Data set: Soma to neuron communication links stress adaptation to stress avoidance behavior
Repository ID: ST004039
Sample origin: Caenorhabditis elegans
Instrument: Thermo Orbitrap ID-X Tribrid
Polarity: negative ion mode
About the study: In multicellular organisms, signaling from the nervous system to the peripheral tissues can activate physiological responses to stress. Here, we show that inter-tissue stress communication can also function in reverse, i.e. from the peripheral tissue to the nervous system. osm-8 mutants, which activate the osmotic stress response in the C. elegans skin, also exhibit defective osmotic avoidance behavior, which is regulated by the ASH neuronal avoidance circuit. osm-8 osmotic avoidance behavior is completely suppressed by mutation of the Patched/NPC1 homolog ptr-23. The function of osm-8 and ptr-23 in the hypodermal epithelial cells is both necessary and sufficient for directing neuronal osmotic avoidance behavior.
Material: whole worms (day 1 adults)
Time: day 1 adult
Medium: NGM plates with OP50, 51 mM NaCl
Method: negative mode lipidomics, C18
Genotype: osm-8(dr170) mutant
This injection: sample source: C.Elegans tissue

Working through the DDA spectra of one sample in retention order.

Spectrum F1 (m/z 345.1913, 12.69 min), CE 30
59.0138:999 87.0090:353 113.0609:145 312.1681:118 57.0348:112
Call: The ion is C17H29O7-. Confidence 0.98.
Peaks: 113.0609 C6H9O2-; 87.0090 C3H3O3-; 59.0138 C2H3O2-; 57.0348 C3H5O-

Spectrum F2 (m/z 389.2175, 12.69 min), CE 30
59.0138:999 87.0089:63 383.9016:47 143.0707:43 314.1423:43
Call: The ion is C19H33O8-. Confidence 0.95.
Peaks: 143.0707 C7H11O3-; 87.0089 C3H3O3-; 59.0138 C2H3O2-

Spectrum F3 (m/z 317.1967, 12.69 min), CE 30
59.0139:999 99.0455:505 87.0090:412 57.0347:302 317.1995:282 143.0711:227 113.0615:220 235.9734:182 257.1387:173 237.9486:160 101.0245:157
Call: The ion is C16H29O6-. Confidence 0.98.
Peaks: 317.1995 precursor; 257.1387 C13H21O5-; 143.0711 C7H11O3-; 113.0615 C6H9O2-; 101.0245 C4H5O3-; 99.0455 C5H7O2-; 87.0090 C3H3O3-; 59.0139 C2H3O2-; 57.0347 C3H5O-

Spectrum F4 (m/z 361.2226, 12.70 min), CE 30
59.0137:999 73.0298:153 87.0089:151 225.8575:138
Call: The ion is C18H33O7-. Confidence 0.97.
Peaks: 87.0089 C3H3O3-; 73.0298 C3H5O2-; 59.0137 C2H3O2-

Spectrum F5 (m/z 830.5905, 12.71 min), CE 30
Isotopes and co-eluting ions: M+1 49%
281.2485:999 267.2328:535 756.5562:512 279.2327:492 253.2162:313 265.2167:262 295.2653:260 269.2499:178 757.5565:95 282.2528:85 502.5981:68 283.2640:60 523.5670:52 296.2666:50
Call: phosphatidylcholine; PC 35:2; C43H82NO8P; [M+CH3COO]-.
Peaks: 756.5562 C42H79NO8P-; 283.2640 C18H35O2-; 281.2485 C18H33O2-; 279.2327 C18H31O2-; 267.2328 C17H31O2-; 265.2167 C17H29O2-

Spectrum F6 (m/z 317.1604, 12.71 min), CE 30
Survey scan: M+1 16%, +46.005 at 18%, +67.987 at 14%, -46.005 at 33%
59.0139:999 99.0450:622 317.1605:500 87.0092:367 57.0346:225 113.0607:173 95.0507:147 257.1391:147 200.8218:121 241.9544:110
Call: The ion is C15H25O7-. Confidence 0.92.
Peaks: 317.1605 precursor; 257.1391 C13H21O5-; 113.0607 C6H9O2-; 99.0450 C5H7O2-; 95.0507 C6H7O-; 87.0092 C3H3O3-; 59.0139 C2H3O2-; 57.0346 C3H5O-

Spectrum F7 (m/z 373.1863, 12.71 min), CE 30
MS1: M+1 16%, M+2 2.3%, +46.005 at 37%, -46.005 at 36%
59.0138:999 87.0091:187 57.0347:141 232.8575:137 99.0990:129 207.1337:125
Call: The ion is C18H29O8-. Confidence 0.98.
Peaks: 87.0091 C3H3O3-; 59.0138 C2H3O2-; 57.0347 C3H5O-

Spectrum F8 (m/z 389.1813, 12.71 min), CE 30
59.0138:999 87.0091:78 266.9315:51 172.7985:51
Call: The ion is C18H29O9-. Confidence 0.99.
Peaks: 87.0091 C3H3O3-; 59.0138 C2H3O2-

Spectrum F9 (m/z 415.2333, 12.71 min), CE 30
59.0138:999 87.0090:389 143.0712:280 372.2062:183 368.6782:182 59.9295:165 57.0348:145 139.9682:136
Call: The ion is C21H35O8-. Confidence 0.98.
Peaks: 143.0712 C7H11O3-; 87.0090 C3H3O3-; 59.0138 C2H3O2-; 57.0348 C3H5O-

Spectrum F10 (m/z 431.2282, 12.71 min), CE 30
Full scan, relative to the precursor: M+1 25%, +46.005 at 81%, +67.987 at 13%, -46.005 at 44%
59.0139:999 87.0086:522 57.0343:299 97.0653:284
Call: The ion is C21H35O9-. Confidence 1.00.
Peaks: 97.0653 C6H9O-; 87.0086 C3H3O3-; 59.0139 C2H3O2-; 57.0343 C3H5O-

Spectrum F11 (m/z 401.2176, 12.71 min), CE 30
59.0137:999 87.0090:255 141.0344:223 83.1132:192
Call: The ion is C20H33O8-. Confidence 0.99.
Peaks: 87.0090 C3H3O3-; 59.0137 C2H3O2-

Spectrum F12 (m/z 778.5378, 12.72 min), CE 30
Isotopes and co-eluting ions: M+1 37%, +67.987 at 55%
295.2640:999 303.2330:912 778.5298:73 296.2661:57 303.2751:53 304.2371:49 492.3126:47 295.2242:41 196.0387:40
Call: PE 19:1_20:4, C44H78NO8P, [M-H]-; phosphatidylethanolamine by its class-specific fragments.
Peaks: 778.5298 precursor; 303.2330 C20H31O2-; 295.2640 C19H35O2-; 196.0387 C5H11NO5P-

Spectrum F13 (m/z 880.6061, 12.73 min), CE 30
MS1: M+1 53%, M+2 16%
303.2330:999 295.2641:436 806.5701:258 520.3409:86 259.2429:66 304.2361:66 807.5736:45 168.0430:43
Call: PC 19:1_20:4, C47H84NO8P, [M+CH3COO]-; phosphatidylcholine by its class-specific fragments.
Peaks: 806.5701 C46H81NO8P-; 520.3409 C26H51NO7P-; 303.2330 C20H31O2-; 295.2641 C19H35O2-; 259.2429 C19H31-; 168.0430 C4H11NO4P-

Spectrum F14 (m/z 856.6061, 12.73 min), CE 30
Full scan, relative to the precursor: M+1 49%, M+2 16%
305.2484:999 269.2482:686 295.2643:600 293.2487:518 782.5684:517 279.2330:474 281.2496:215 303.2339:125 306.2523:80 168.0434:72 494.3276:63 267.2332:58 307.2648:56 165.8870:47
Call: [M+CH3COO]- of PC 37:3, C45H84NO8P (rule-based lipid annotation).
Peaks: 782.5684 C44H81NO8P-; 307.2648 C20H35O2-; 305.2484 C20H33O2-; 303.2339 C20H31O2-; 295.2643 C19H35O2-; 293.2487 C19H33O2-; 279.2330 C18H31O2-; 269.2482 C17H33O2-; 267.2332 C17H31O2-; 168.0434 C4H11NO4P-

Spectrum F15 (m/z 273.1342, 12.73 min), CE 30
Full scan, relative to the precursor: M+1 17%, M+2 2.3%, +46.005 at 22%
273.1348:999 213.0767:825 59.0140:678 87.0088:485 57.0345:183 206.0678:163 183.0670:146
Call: The ion is C13H21O6-. Confidence 1.00.
Peaks: 273.1348 precursor; 213.0767 C10H13O5-; 183.0670 C9H11O4-; 87.0088 C3H3O3-; 59.0140 C2H3O2-; 57.0345 C3H5O-

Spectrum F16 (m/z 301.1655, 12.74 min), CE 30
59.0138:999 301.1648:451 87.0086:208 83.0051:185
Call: The ion is C15H25O6-. Confidence 0.90.
Peaks: 301.1648 precursor; 87.0086 C3H3O3-; 59.0138 C2H3O2-

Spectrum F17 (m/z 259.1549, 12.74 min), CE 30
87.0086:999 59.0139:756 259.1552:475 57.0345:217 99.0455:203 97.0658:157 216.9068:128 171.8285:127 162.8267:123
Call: The ion is C13H23O5-. Confidence 1.00.
Peaks: 259.1552 precursor; 99.0455 C5H7O2-; 97.0658 C6H9O-; 87.0086 C3H3O3-; 59.0139 C2H3O2-; 57.0345 C3H5O-

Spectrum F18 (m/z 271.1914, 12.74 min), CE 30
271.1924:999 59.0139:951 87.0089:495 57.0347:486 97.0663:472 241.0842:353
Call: The ion is C15H27O4-. Confidence 0.98.
Peaks: 271.1924 precursor; 97.0663 C6H9O-; 87.0089 C3H3O3-; 59.0139 C2H3O2-; 57.0347 C3H5O-

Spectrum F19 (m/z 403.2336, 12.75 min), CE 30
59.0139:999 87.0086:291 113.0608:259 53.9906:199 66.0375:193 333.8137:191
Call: The ion is C20H35O8-. Confidence 0.97.
Peaks: 113.0608 C6H9O2-; 87.0086 C3H3O3-; 59.0139 C2H3O2-

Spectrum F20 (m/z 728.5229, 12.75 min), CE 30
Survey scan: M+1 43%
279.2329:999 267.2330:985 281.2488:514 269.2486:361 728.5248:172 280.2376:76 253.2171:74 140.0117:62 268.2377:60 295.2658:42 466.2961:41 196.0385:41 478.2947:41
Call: phosphatidylethanolamine; PE 35:2; C40H76NO8P; [M-H]-.
Peaks: 728.5248 precursor; 478.2947 C23H45NO7P-; 281.2488 C18H33O2-; 279.2329 C18H31O2-; 269.2486 C17H33O2-; 267.2330 C17H31O2-; 253.2171 C16H29O2-; 196.0385 C5H11NO5P-; 140.0117 C2H7NO4P-

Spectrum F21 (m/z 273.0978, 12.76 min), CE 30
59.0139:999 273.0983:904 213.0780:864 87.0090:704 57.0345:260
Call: The ion is C12H17O7-. Confidence 0.99.
Peaks: 273.0983 precursor; 87.0090 C3H3O3-; 59.0139 C2H3O2-; 57.0345 C3H5O-

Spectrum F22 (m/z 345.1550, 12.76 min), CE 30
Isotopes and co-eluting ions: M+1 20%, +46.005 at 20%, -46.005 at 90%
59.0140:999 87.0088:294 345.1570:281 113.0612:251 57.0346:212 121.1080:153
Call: The ion is C16H25O8-. Confidence 0.97.
Peaks: 345.1570 precursor; 113.0612 C6H9O2-; 87.0088 C3H3O3-; 59.0140 C2H3O2-; 57.0346 C3H5O-

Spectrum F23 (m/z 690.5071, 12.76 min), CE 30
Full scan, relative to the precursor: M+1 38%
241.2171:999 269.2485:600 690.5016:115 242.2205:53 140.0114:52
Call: phosphatidylethanolamine; PE 15:0_17:0; C37H74NO8P; [M-H]-.
Peaks: 690.5016 precursor; 269.2485 C17H33O2-; 241.2171 C15H29O2-; 140.0114 C2H7NO4P-

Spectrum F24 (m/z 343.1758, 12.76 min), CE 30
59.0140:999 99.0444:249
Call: The ion is C17H27O7-. Confidence 0.97.
Peaks: 99.0444 C5H7O2-; 59.0140 C2H3O2-

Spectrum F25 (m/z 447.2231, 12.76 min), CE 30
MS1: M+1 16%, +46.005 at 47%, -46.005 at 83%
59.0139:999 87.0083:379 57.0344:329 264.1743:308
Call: The ion is C21H35O10-. Likely class: Prenol lipids. Confidence 0.98.
Peaks: 87.0083 C3H3O3-; 59.0139 C2H3O2-; 57.0344 C3H5O-

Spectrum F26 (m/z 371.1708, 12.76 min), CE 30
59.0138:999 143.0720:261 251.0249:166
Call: The ion is C18H27O8-. Confidence 0.93.
Peaks: 143.0720 C7H11O3-; 59.0138 C2H3O2-

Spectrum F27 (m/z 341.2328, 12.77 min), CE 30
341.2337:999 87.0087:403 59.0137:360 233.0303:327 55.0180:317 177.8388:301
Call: The ion is C19H33O5-. Confidence 0.91.
Peaks: 341.2337 precursor; 87.0087 C3H3O3-; 59.0137 C2H3O2-; 55.0180 C3H3O-

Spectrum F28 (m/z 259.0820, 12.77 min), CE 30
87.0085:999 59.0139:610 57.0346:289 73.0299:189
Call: The ion is C11H15O7-. Confidence 0.99.
Peaks: 87.0085 C3H3O3-; 73.0299 C3H5O2-; 59.0139 C2H3O2-; 57.0346 C3H5O-

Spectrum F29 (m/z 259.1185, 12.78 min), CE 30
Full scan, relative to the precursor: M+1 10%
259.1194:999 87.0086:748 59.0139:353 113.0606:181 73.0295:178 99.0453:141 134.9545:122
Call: The ion is C12H19O6-. Confidence 1.00.
Peaks: 259.1194 precursor; 113.0606 C6H9O2-; 99.0453 C5H7O2-; 87.0086 C3H3O3-; 73.0295 C3H5O2-; 59.0139 C2H3O2-

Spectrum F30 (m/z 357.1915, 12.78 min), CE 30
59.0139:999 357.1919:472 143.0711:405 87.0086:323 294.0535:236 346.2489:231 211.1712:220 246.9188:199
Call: The ion is C18H29O7-. Confidence 0.98.
Peaks: 357.1919 precursor; 211.1712 C13H23O2-; 143.0711 C7H11O3-; 87.0086 C3H3O3-; 59.0139 C2H3O2-

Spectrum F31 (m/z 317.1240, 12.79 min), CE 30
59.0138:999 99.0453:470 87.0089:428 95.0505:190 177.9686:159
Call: The ion is C14H21O8-. Confidence 0.96.
Peaks: 99.0453 C5H7O2-; 95.0505 C6H7O-; 87.0089 C3H3O3-; 59.0138 C2H3O2-

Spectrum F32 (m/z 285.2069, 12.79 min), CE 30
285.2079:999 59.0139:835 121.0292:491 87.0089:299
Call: The ion is C16H29O4-. Confidence 1.00.
Peaks: 285.2079 precursor; 121.0292 C7H5O2-; 87.0089 C3H3O3-; 59.0139 C2H3O2-

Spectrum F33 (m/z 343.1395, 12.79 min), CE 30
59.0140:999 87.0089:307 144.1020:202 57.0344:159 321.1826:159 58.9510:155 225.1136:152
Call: The ion is C16H23O8-. Confidence 0.99.
Peaks: 225.1136 C12H17O4-; 87.0089 C3H3O3-; 59.0140 C2H3O2-; 57.0344 C3H5O-
